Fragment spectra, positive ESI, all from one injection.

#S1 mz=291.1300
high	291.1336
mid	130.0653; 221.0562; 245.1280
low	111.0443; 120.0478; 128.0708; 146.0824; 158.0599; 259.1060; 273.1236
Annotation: Unassigned. It comes off at 305 s.

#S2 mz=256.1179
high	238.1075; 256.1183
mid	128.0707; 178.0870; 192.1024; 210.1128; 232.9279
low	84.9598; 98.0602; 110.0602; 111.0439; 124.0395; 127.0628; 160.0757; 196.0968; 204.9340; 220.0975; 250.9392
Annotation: C12H18NO5+; most likely C12H17NO5 as [M+H]+. No structure assigned. Class: Carboxylic acids and derivatives. It comes off at 308 s.
Fragment ions: 256.1183 C12H18NO5+ (precursor); 238.1075 C12H16NO4+; 220.0975 C12H14NO3+; 210.1128 C11H16NO3+; 196.0968 C10H14NO3+; 192.1024 C11H14NO2+; 178.0870 C10H12NO2+; 160.0757 C10H10NO+; 128.0707 C6H10NO2+; 124.0395 C6H6NO2+; 111.0439 C6H7O2+; 110.0602 C6H8NO+; 98.0602 C5H8NO+

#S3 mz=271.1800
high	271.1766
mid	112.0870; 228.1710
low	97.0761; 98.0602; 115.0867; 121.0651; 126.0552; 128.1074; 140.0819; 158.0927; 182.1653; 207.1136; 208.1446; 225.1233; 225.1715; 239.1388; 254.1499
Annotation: Not annotated. It comes off at 300 s.

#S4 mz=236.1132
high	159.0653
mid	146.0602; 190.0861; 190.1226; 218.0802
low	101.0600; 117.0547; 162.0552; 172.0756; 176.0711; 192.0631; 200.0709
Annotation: The ion is C9H18NO6+. It comes off at 309 s.
Fragment ions: 159.0653 C7H11O4+

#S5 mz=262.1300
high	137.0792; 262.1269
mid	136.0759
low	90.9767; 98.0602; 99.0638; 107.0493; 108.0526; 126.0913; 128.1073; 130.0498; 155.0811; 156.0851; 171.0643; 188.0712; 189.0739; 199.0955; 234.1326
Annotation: Unassigned. It comes off at 305 s.

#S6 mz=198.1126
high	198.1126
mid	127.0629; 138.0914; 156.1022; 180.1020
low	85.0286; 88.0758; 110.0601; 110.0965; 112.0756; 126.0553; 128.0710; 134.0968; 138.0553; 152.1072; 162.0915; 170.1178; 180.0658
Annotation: C10H16NO3+; most likely C10H15NO3 as [M+H]+. No structure assigned. It comes off at 307 s.
Fragment ions: 198.1126 C10H16NO3+ (precursor); 180.1020 C10H14NO2+; 170.1178 C9H16NO2+; 162.0915 C10H12NO+; 156.1022 C8H14NO2+; 152.1072 C9H14NO+; 138.0914 C8H12NO+; 138.0553 C7H8NO2+; 134.0968 C9H12N+; 128.0710 C6H10NO2+; 126.0553 C6H8NO2+; 112.0756 C6H10NO+; 110.0965 C7H12N+; 110.0601 C6H8NO+; 88.0758 C4H10NO+; 85.0286 C4H5O2+

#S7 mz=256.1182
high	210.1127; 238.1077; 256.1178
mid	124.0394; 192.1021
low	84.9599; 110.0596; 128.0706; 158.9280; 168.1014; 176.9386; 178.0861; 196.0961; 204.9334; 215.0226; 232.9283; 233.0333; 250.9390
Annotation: C12H18NO5+; most likely C12H17NO5 as [M+H]+. No structure assigned. It comes off at 293 s.
Fragment ions: 256.1178 C12H18NO5+ (precursor); 238.1077 C12H16NO4+; 210.1127 C11H16NO3+; 192.1021 C11H14NO2+; 168.1014 C9H14NO2+; 128.0706 C6H10NO2+; 124.0394 C6H6NO2+

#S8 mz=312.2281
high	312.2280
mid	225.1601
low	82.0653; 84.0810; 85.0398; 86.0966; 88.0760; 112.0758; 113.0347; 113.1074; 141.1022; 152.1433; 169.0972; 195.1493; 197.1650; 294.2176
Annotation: Ion formula probably C16H30N3O3+. It comes off at 296 s.
Fragment ions: 312.2280 C16H30N3O3+ (precursor); 294.2176 C16H28N3O2+; 225.1601 C12H21N2O2+; 197.1650 C11H21N2O+; 195.1493 C11H19N2O+; 169.0972 C8H13N2O2+; 152.1433 C10H18N+; 141.1022 C7H13N2O+; 113.1074 C6H13N2+; 113.0347 C4H5N2O2+; 112.0758 C6H10NO+; 88.0760 C4H10NO+; 86.0966 C5H12N+; 85.0398 C3H5N2O+; 84.0810 C5H10N+; 82.0653 C5H8N+

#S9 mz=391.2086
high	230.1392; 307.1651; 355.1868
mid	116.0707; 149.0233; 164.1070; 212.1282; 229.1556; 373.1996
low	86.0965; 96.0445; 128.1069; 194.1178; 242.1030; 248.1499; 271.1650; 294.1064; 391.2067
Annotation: C17H31N2O8+; most likely C17H30N2O8 as [M+H]+. No structure assigned. It comes off at 299 s.
Fragment ions: 391.2067 C17H31N2O8+ (precursor); 373.1996 C17H29N2O7+; 355.1868 C17H27N2O6+; 307.1651 C16H23N2O4+; 242.1030 C11H16NO5+; 230.1392 C11H20NO4+; 229.1556 C11H21N2O3+; 212.1282 C11H18NO3+; 194.1178 C11H16NO2+; 164.1070 C10H14NO+; 149.0233 C8H5O3+; 128.1069 C7H14NO+; 116.0707 C5H10NO2+; 86.0965 C5H12N+
Candidates for C17H30N2O8 [M+H]+, with the chance of each: 0.15 CC(C)CC(NCC(=O)C(O)C(O)C(O)CO)C(=O)N1CCCC1C(=O)O (in silico); 0.85 other

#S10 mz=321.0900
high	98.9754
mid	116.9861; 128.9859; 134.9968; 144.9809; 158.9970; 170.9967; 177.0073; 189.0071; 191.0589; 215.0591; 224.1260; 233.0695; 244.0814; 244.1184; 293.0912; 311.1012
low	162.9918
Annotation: Not annotated. It comes off at 300 s.

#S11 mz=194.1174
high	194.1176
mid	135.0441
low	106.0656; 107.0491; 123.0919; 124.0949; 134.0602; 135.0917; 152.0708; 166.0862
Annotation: The ion is C11H16NO2+. It comes off at 306 s.
Fragment ions: 194.1176 C11H16NO2+ (precursor); 166.0862 C9H12NO2+; 152.0708 C8H10NO2+; 135.0441 C8H7O2+; 107.0491 C7H7O+

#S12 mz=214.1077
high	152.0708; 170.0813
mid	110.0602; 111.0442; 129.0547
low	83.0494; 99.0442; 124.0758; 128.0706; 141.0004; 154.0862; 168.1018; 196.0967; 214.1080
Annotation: The ion is C10H16NO4+. It comes off at 310 s.
Fragment ions: 214.1080 C10H16NO4+ (precursor); 196.0967 C10H14NO3+; 170.0813 C8H12NO3+; 152.0708 C8H10NO2+; 129.0547 C6H9O3+; 128.0706 C6H10NO2+; 124.0758 C7H10NO+; 111.0442 C6H7O2+; 110.0602 C6H8NO+; 99.0442 C5H7O2+

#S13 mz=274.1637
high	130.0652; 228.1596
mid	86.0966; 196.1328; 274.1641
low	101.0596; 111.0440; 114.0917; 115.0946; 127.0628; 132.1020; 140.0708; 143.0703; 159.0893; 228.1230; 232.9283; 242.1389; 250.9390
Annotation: C13H24NO5+; most likely C13H23NO5 as [M+H]+. No structure assigned. It comes off at 298 s.
Fragment ions: 274.1641 C13H24NO5+ (precursor); 242.1389 C12H20NO4+; 228.1596 C12H22NO3+; 228.1230 C11H18NO4+; 196.1328 C11H18NO2+; 143.0703 C7H11O3+; 140.0708 C7H10NO2+; 132.1020 C6H14NO2+; 130.0652 C9H8N+; 114.0917 C6H12NO+; 111.0440 C6H7O2+; 101.0596 C5H9O2+; 86.0966 C5H12N+

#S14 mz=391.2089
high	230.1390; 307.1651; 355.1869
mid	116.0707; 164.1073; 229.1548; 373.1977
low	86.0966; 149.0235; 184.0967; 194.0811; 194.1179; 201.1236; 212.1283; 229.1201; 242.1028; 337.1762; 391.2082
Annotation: C17H31N2O8+; most likely C17H30N2O8 as [M+H]+. No structure assigned. It comes off at 293 s.
Fragment ions: 391.2082 C17H31N2O8+ (precursor); 373.1977 C17H29N2O7+; 355.1869 C17H27N2O6+; 337.1762 C17H25N2O5+; 307.1651 C16H23N2O4+; 242.1028 C11H16NO5+; 230.1390 C11H20NO4+; 229.1548 C11H21N2O3+; 229.1201 C10H17N2O4+; 212.1283 C11H18NO3+; 201.1236 C9H17N2O3+; 194.1179 C11H16NO2+; 194.0811 C10H12NO3+; 184.0967 C9H14NO3+; 164.1073 C10H14NO+; 149.0235 C8H5O3+; 116.0707 C5H10NO2+; 86.0966 C5H12N+
Candidates for C17H30N2O8 [M+H]+, with the chance of each: 0.15 CC(C)CC(NCC(=O)C(O)C(O)C(O)CO)C(=O)N1CCCC1C(=O)O (in silico); 0.85 other

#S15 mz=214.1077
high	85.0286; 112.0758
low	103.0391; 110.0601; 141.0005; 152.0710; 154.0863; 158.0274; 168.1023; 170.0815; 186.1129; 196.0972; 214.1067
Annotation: The ion is C10H16NO4+. It comes off at 298 s.
Fragment ions: 214.1067 C10H16NO4+ (precursor); 196.0972 C10H14NO3+; 154.0863 C8H12NO2+; 152.0710 C8H10NO2+; 112.0758 C6H10NO+; 110.0601 C6H8NO+; 103.0391 C4H7O3+; 85.0286 C4H5O2+

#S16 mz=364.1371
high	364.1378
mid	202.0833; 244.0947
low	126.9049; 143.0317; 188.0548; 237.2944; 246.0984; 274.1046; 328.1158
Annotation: C16H23NNaO7+; most likely C16H23NO7 as [M+Na]+. No structure assigned. It comes off at 304 s.
Fragment ions: 364.1378 C16H23NNaO7+ (precursor); 274.1046 C13H17NNaO4+; 244.0947 C12H15NNaO3+; 202.0833 C10H13NNaO2+; 188.0548 C7H10NO5+; 143.0317 C4H8NaO4+
Candidates for C16H23NO7 [M+Na]+, with the chance of each: 0.30 COc1cc(C=CCNC(C=O)C(O)C(O)C(O)CO)ccc1O; 0.09 COC(=O)C(Cc1ccccc1)NC(C=O)C(O)C(O)C(O)CO (in silico); 0.61 other

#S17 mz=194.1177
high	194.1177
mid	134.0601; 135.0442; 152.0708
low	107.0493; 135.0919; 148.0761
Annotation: The ion is C11H16NO2+. It comes off at 301 s.
Fragment ions: 194.1177 C11H16NO2+ (precursor); 152.0708 C8H10NO2+; 135.0442 C8H7O2+; 134.0601 C8H8NO+; 107.0493 C7H7O+
Candidates, with the chance of each: 0.14 isoproterenol, CC(C)NCC(O)c1ccc(O)c(O)c1 as [M+H-H2O]+; 0.06 2-phenyl-2-(propan-2-ylamino)acetic acid, CC(C)NC(C(=O)O)c1ccccc1 as [M+H]+; 0.05 (4-carboxyphenyl)methyl-trimethylazanium, C[N+](C)(C)Cc1ccc(C(=O)O)cc1 as [M]+; 0.04 2-phenyl-2-(propylamino)acetic acid, CCCNC(C(=O)O)c1ccccc1 as [M+H]+; 0.71 other

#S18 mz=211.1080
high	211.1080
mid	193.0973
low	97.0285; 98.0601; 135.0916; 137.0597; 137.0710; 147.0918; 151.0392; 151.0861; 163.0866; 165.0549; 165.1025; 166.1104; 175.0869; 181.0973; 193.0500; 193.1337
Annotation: The ion is C10H15N2O3+. It comes off at 308 s.
Fragment ions: 211.1080 C10H15N2O3+ (precursor); 193.0973 C10H13N2O2+; 181.0973 C9H13N2O2+; 175.0869 C10H11N2O+; 165.1025 C9H13N2O+; 165.0549 C9H9O3+; 163.0866 C9H11N2O+; 151.0861 C8H11N2O+; 151.0392 C8H7O3+; 147.0918 C9H11N2+; 137.0710 C7H9N2O+; 137.0597 C8H9O2+; 135.0916 C8H11N2+; 98.0601 C5H8NO+; 97.0285 C5H5O2+

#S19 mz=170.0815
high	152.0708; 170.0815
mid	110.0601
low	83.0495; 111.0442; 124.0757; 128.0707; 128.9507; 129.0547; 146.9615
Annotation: The ion is C8H12NO3+. It comes off at 305 s.
Fragment ions: 170.0815 C8H12NO3+ (precursor); 152.0708 C8H10NO2+; 129.0547 C6H9O3+; 128.0707 C6H10NO2+; 124.0757 C7H10NO+; 111.0442 C6H7O2+; 110.0601 C6H8NO+

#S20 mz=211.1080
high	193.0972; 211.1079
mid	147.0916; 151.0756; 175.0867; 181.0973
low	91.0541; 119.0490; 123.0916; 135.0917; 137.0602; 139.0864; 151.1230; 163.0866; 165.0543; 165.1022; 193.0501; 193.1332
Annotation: The ion is C10H15N2O3+. It comes off at 301 s.
Fragment ions: 211.1079 C10H15N2O3+ (precursor); 193.0972 C10H13N2O2+; 181.0973 C9H13N2O2+; 175.0867 C10H11N2O+; 165.1022 C9H13N2O+; 165.0543 C9H9O3+; 163.0866 C9H11N2O+; 151.0756 C9H11O2+; 147.0916 C9H11N2+; 139.0864 C7H11N2O+; 123.0916 C7H11N2+

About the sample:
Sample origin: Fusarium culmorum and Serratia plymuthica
Acquired on: Q-Exactive
Preparation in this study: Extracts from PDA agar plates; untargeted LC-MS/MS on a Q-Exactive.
Treatment: co-culture interaction zone
Medium: PDA agar
Data set: Fusarium - Serratia Interaction
